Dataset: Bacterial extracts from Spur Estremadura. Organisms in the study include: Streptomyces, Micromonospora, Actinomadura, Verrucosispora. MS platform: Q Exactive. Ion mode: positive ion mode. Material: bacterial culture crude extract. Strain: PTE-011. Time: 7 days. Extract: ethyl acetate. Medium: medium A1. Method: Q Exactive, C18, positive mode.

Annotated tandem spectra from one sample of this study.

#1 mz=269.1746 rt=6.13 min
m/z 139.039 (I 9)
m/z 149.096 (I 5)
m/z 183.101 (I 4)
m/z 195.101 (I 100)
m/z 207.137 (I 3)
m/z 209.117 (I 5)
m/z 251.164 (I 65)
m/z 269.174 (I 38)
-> Likely formula C15H24O4 ([M+H]+, ion C15H25O4+). Confidence 0.98.
Peak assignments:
- 269.174 C15H25O4+ (precursor)
- 251.164 C15H23O3+ (H2O lost)
- 209.117 C12H17O3+ (C3H8O lost)
- 195.101 C11H15O3+ (C4H10O lost)
- 149.096 C10H13O+
- 139.039 C7H7O3+

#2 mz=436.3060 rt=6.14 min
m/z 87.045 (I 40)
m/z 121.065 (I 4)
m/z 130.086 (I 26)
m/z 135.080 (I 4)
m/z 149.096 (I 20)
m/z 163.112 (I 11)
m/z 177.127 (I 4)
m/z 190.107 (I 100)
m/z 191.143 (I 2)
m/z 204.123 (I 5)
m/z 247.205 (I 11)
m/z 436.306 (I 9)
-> Ion formula probably C25H42NO5+. Another ion of the same compound would help confirm this. Confidence 0.69.
Peak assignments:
- 436.306 C25H42NO5+ (precursor)
- 247.205 C17H27O+
- 204.123 C9H18NO4+
- 190.107 C8H16NO4+
- 177.127 C12H17O+
- 163.112 C11H15O+
- 149.096 C10H13O+
- 130.086 C6H12NO2+
- 121.065 C8H9O+
- 87.045 C4H7O2+

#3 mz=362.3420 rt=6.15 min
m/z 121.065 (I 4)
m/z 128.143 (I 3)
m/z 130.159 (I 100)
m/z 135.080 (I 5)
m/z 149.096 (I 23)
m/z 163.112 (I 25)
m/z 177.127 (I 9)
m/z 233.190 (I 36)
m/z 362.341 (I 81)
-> Likely formula C24H43NO ([M+H]+, ion C24H44NO+). Confidence 0.87.
Peak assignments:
- 362.341 C24H44NO+ (precursor)
- 233.190 C16H25O+
- 177.127 C12H17O+
- 163.112 C11H15O+
- 149.096 C10H13O+
- 135.080 C9H11O+
- 130.159 C8H20N+
- 121.065 C8H9O+

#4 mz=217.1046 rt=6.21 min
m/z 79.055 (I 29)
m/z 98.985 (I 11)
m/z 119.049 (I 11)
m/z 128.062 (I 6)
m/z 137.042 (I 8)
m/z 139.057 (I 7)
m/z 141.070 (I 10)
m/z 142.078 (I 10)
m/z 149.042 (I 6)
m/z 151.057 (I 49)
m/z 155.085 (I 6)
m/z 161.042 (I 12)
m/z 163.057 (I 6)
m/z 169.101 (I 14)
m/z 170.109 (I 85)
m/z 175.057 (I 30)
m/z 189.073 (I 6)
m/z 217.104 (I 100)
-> Ion formula probably C14H17S+. Confidence 0.79.
Peak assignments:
- 217.104 C14H17S+ (precursor)
- 189.073 C12H13S+ (C2H4 lost)
- 175.057 C11H11S+ (C3H6 lost)
- 170.109 C13H14+•
- 169.101 C13H13+ (CH4S lost)
- 163.057 C10H11S+ (C4H6 lost)
- 161.042 C10H9S+ (C4H8 lost)
- 155.085 C12H11+ (C2H6S lost)
- 151.057 C9H11S+ (C5H6 lost)
- 149.042 C9H9S+ (C5H8 lost)
- 142.078 C11H10+•
- 141.070 C11H9+ (C3H8S lost)
- 139.057 C8H11S+ (C6H6 lost)
- 137.042 C8H9S+ (C6H8 lost)
- 79.055 C6H7+

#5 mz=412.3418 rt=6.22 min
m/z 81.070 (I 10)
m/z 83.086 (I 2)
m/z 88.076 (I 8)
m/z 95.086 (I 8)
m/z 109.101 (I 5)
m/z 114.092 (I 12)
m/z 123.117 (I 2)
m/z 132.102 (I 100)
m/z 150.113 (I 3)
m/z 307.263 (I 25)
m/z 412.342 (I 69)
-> The ion is C24H46NO4+. Confidence 1.00.
Peak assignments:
- 412.342 C24H46NO4+ (precursor)
- 307.263 C20H35O2+
- 132.102 C6H14NO2+
- 114.092 C6H12NO+
- 109.101 C8H13+
- 95.086 C7H11+
- 88.076 C4H10NO+
- 81.070 C6H9+

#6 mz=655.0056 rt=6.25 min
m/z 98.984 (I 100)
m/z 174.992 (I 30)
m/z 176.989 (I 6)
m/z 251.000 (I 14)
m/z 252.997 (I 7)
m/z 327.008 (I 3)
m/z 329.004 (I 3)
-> Unknown.

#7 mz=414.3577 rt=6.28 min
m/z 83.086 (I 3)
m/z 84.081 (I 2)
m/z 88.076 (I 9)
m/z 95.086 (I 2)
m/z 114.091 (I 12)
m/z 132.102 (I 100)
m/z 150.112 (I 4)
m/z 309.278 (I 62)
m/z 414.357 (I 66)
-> The ion is C24H48NO4+. Confidence 1.00.
Peak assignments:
- 414.357 C24H48NO4+ (precursor)
- 309.278 C20H37O2+
- 150.112 C6H16NO3+
- 132.102 C6H14NO2+
- 114.091 C6H12NO+
- 88.076 C4H10NO+

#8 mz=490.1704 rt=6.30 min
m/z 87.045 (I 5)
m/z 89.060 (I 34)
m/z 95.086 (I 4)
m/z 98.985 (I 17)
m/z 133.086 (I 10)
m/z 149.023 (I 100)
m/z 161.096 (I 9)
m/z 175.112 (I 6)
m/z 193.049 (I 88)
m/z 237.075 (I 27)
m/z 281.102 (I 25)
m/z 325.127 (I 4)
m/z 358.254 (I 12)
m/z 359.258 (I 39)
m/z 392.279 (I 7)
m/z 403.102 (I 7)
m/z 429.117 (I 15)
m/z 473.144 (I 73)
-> Likely formula C24H24O10 ([M+NH4]+, ion C24H28NO10+). Confidence 0.94.
Peak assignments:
- 473.144 C24H25O10+ (NH3 lost)
- 429.117 C22H21O9+ (C2H7NO lost)
- 281.102 C14H17O6+
- 237.075 C12H13O5+
- 193.049 C10H9O4+
- 175.112 C12H15O+
- 161.096 C11H13O+
- 149.023 C8H5O3+
- 133.086 C6H13O3+
- 95.086 C7H11+
- 89.060 C4H9O2+
- 87.045 C4H7O2+
Candidates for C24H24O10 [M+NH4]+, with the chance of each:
- O=C1OCCOCCOC(=O)c2ccccc2C(=O)OCCOCCOC(=O)c2ccccc21 0.30
- O=C1OCCOCCOC(=O)c2ccc(cc2)C(=O)OCCOCCOC(=O)c2ccc1cc2 0.24
- not listed 0.46

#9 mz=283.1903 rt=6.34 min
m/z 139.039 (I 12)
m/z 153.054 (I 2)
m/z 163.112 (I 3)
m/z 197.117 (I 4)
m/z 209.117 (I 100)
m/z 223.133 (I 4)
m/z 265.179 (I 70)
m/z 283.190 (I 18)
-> Likely formula C16H26O4 ([M+H]+, ion C16H27O4+). Confidence 0.89.
Peak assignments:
- 283.190 C16H27O4+ (precursor)
- 265.179 C16H25O3+ (H2O lost)
- 223.133 C13H19O3+ (C3H8O lost)
- 209.117 C12H17O3+ (C4H10O lost)
- 139.039 C7H7O3+

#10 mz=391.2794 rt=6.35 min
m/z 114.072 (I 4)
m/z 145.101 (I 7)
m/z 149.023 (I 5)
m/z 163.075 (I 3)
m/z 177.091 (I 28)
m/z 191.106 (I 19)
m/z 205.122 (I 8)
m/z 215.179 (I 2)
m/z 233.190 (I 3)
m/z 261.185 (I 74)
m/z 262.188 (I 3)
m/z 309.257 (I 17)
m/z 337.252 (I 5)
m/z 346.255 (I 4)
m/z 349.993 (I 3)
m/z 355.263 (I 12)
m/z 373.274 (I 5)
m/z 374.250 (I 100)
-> Unassigned.

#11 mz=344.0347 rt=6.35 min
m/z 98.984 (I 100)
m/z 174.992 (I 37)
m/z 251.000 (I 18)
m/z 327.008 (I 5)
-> Likely formula C9H18Cl3O4P ([M+NH4]+, ion C9H22Cl3NO4P+). Confidence 0.97.
Peak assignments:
- 327.008 C9H19Cl3O4P+ (NH3 lost)
- 251.000 C6H14Cl2O4P+ (C3H8ClN lost)
Candidates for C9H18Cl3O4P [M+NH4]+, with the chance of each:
- Tris(1-chloro-2-propyl)phosphate, CC(CCl)OP(=O)(OC(C)CCl)OC(C)CCl 0.30
- Tris(3-chloropropyl) phosphate, O=P(OCCCCl)(OCCCCl)OCCCCl 0.07
- Tris(2-chloropropyl) phosphate, CC(Cl)COP(=O)(OCC(C)Cl)OCC(C)Cl 0.05
- bis(1-chloropropan-2-yl) 2-chloropropyl phosphate, CC(Cl)COP(=O)(OC(C)CCl)OC(C)CCl 0.04
- not listed 0.54

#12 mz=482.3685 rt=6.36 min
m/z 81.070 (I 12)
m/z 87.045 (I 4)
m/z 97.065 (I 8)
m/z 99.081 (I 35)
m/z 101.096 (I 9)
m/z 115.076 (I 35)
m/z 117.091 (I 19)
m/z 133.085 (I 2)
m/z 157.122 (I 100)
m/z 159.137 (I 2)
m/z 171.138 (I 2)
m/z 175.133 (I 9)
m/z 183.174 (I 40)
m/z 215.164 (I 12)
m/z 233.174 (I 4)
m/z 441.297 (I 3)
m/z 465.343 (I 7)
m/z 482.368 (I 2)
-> Likely formula C24H48O8 ([M+NH4]+, ion C24H52NO8+). Confidence 0.94.
Peak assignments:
- 482.368 C24H52NO8+ (precursor)
- 465.343 C24H49O8+ (NH3 lost)
- 215.164 C12H23O3+
- 183.174 C12H23O+
- 175.133 C9H19O3+
- 157.122 C9H17O2+
- 117.091 C6H13O2+
- 115.076 C6H11O2+
- 101.096 C6H13O+
- 99.081 C6H11O+
- 97.065 C6H9O+
- 87.045 C4H7O2+
- 81.070 C6H9+
Candidates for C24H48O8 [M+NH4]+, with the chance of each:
- C=CCOCC(C)OCC(C)OCC(C)OCC(C)OCC(C)OCC(C)OCC(C)O (in silico) 0.08
- 1,5,9,13,17,21,25,29-octaoxacyclodotriacontane, C1COCCCOCCCOCCCOCCCOCCCOCCCOCCCOC1 0.05
- CCC(C)(C)C(=O)OCCCOCCCOCCCOCCCOCCCOCCCO 0.04
- not listed 0.83

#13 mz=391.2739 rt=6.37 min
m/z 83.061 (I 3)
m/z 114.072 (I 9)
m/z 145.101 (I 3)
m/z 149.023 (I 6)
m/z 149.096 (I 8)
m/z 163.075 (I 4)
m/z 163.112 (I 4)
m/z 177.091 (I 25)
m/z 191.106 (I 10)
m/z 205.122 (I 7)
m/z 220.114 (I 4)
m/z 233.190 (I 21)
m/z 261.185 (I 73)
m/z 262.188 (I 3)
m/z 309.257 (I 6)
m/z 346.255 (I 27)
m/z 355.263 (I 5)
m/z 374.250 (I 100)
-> Unassigned.

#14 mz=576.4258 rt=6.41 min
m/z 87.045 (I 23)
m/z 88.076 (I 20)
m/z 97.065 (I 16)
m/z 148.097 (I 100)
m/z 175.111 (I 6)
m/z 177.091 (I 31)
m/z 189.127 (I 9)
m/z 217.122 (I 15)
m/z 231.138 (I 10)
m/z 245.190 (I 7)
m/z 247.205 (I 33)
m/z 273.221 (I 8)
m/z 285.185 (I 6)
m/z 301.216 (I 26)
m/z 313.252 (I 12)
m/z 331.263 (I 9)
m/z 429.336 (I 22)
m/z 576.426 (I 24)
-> Ion formula probably C34H58NO6+. Confidence 0.59.
Peak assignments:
- 576.426 C34H58NO6+ (precursor)
- 429.336 C28H45O3+
- 331.263 C22H35O2+
- 313.252 C22H33O+
- 301.216 C20H29O2+
- 285.185 C19H25O2+
- 273.221 C19H29O+
- 247.205 C17H27O+
- 245.190 C17H25O+
- 231.138 C15H19O2+
- 217.122 C14H17O2+
- 189.127 C13H17O+
- 177.091 C11H13O2+
- 175.111 C12H15O+
- 148.097 C6H14NO3+
- 97.065 C6H9O+
- 88.076 C4H10NO+
- 87.045 C4H7O2+

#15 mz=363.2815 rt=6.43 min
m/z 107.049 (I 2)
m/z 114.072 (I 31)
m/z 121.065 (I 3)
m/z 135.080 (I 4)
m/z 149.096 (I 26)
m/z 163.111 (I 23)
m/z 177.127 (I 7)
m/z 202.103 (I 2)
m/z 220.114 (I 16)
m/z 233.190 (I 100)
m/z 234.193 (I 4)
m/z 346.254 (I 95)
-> Unknown.

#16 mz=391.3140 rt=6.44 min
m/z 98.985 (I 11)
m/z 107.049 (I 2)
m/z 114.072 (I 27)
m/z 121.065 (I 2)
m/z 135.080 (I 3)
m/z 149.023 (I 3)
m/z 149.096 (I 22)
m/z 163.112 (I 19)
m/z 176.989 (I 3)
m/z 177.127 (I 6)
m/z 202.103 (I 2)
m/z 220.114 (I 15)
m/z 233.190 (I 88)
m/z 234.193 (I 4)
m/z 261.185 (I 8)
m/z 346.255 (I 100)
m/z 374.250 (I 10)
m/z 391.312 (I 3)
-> No annotation.

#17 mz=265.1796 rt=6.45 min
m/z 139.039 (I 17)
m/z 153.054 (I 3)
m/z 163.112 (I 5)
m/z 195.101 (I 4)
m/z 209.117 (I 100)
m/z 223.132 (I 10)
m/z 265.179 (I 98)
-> The ion is C16H25O3+. Confidence 0.97.
Peak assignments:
- 265.179 C16H25O3+ (precursor)
- 223.132 C13H19O3+ (C3H6 lost)
- 209.117 C12H17O3+ (C4H8 lost)
- 195.101 C11H15O3+ (C5H10 lost)
- 163.112 C11H15O+
- 139.039 C7H7O3+

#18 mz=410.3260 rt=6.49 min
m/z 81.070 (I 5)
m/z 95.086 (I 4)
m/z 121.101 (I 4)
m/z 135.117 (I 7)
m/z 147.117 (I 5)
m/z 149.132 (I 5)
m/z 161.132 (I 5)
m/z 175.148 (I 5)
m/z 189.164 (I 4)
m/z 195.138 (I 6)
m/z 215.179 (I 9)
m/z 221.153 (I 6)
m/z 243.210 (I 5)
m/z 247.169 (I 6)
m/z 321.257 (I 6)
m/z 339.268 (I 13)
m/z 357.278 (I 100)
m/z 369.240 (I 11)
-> [M+NH4]+ of C24H40O4: ChenoDeoxyCholic acid, CC(CCC(=O)O)C1CCC2C3C(O)CC4CC(O)CCC4(C)C3CCC12C, or an isomer much like it. Confidence 0.92.
Peak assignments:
- 357.278 C24H37O2+ (2 H2O + NH3 lost)
- 339.268 C24H35O+ (H9NO3 lost)
- 321.257 C24H33+ (H11NO4 lost)
- 221.153 C14H21O2+
- 215.179 C16H23+
- 195.138 C12H19O2+
- 189.164 C14H21+
- 175.148 C13H19+
- 161.132 C12H17+
- 149.132 C11H17+
- 147.117 C11H15+
- 135.117 C10H15+
- 121.101 C9H13+
- 95.086 C7H11+
- 81.070 C6H9+
Candidates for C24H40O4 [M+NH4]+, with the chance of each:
- Deoxycholic acid, CC(CCC(=O)O)C1CCC2C3CCC4CC(O)CCC4(C)C3CC(O)C12C 0.30
- ChenoDeoxyCholic acid, CC(CCC(=O)O)C1CCC2C3C(O)CC4CC(O)CCC4(C)C3CCC12C 0.11
- Hyodeoxycholic acid, CC(CCC(=O)O)C1CCC2C3CC(O)C4CC(O)CCC4(C)C3CCC12C 0.09
- 11beta,12beta-Dihydroxy-5beta-cholan-24-oic Acid, CC(CCC(=O)O)C1CCC2C3CCC4CCCCC4(C)C3C(O)C(O)C12C 0.05
- CC(CCC(=O)O)C1CCC2C3CCC4CC(O)CCC4(C)C3C(O)CC12C 0.05
- not listed 0.40

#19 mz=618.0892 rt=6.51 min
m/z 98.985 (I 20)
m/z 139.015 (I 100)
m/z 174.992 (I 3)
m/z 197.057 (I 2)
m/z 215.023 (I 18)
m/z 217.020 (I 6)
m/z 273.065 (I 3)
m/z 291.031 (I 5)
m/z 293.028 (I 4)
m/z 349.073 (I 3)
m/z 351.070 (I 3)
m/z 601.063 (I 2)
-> Not annotated.

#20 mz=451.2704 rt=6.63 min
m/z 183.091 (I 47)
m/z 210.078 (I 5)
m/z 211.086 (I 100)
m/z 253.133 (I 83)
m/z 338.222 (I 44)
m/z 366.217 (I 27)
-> The ion is C26H35N4O3+. Confidence 0.92.
Peak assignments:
- 366.217 C22H28N3O2+ (C4H7NO lost)
- 338.222 C21H28N3O+
- 253.133 C16H17N2O+
- 211.086 C13H11N2O+
- 183.091 C12H11N2+
